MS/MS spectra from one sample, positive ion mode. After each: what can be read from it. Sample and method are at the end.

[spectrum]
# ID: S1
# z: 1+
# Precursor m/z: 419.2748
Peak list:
60.045=112 C2H6NO+,
67.054=46 C5H7+,
84.045=100 C4H6NO+,
84.081=69 C5H10N+,
86.060=58 C4H8NO+,
96.044=153 C5H6NO+,
97.029=272 C5H5O2+,
106.050=272 C3H8NO3+,
109.101=354 C8H13+,
110.106=49,
114.055=133 C5H8NO2+,
132.066=581 C5H10NO3+,
152.108=219 C9H14NO+,
178.071=70 C6H12NO5+,
188.128=50 C9H18NO3+,
196.132=48,
202.070=57 C8H12NO5+,
206.136=52,
214.144=153 C11H20NO3+,
232.155=407 C11H22NO4+,
233.157=50,
304.176=101 C14H26NO6+,
310.165=41,
328.175=324,
329.173=46,
383.253=75 C20H35N2O5+ loss of 2 H2O,
384.256=51,
419.275=999 C20H39N2O7+ (precursor)
Assignment: Likely formula C20H38N2O7 ([M+H]+, ion C20H39N2O7+). Confidence 0.86. Retention 389 s.

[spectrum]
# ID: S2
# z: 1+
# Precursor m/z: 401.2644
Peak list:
57.070=56 C4H9+,
60.045=96 C2H6NO+,
67.054=80 C5H7+,
84.081=290 C5H10N+,
96.044=180 C5H6NO+,
96.081=58 C6H10N+,
106.048=71,
109.102=350 C8H13+,
110.102=48,
114.055=212 C5H8NO2+,
115.061=42,
122.097=134 C8H12N+,
132.066=105 C5H10NO3+,
134.096=227 C9H12N+,
152.107=999 C9H14NO+,
153.108=56,
170.119=129,
186.146=42,
188.126=52,
196.136=54,
219.096=64,
327.192=71 C16H27N2O5+ loss of C4H10O,
345.207=177,
365.235=53,
383.228=51,
383.255=139 C20H35N2O5+ loss of H2O,
384.260=62,
401.266=279 C20H37N2O6+ (precursor)
Assignment: Likely formula C20H36N2O6 ([M+H]+, ion C20H37N2O6+). Class: Carboxylic acids and derivatives. Confidence 0.93. Retention 394 s.
Possible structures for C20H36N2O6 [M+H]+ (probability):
  C=C(C)CC(NC(=O)C(CO)NC(=O)CCCCC(C)C)C(O)C1(CO)CO1 (in silico) (0.19)
  not listed (0.81)

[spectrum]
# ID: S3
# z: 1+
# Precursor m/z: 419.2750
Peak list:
67.055=36,
83.087=57,
84.081=139 C5H10N+,
95.088=69,
96.045=42 C5H6NO+,
97.029=140 C5H5O2+,
97.039=105 C4H5N2O+,
108.082=56,
109.101=391 C8H13+,
111.055=165 C5H7N2O+,
114.055=64 C5H8NO2+,
132.065=131 C5H10NO3+,
134.099=47,
152.107=74 C9H14NO+,
170.119=52,
188.131=64,
196.133=58 C11H18NO2+,
206.136=76,
214.141=41,
232.157=89,
257.147=52,
328.179=58,
383.254=999 C20H35N2O5+ loss of 2 H2O,
384.235=40,
384.259=76,
401.262=67,
419.275=181 C20H39N2O7+ (precursor)
Assignment: Likely formula C20H38N2O7 ([M+H]+, ion C20H39N2O7+). Confidence 0.83. Retention 394 s.

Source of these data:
Source: Streptomyces sp. BRA-346
Acquired on: ESI-qQTOF Impact II
Preparation in this study: Ethyl acetate extraction of 7-day cultures in A1 medium, resuspended in DMSO; BEH C18 UPLC, Bruker Impact II qTOF, positive mode, data-dependent MS/MS.
Treatment: no elicitor
Medium: A1 medium
Extract: ethyl acetate crude extract
Method: positive mode UPLC-MS/MS
Data set: Streptomyces sp. BRA-346 ChemicalElicitation Sup
Repository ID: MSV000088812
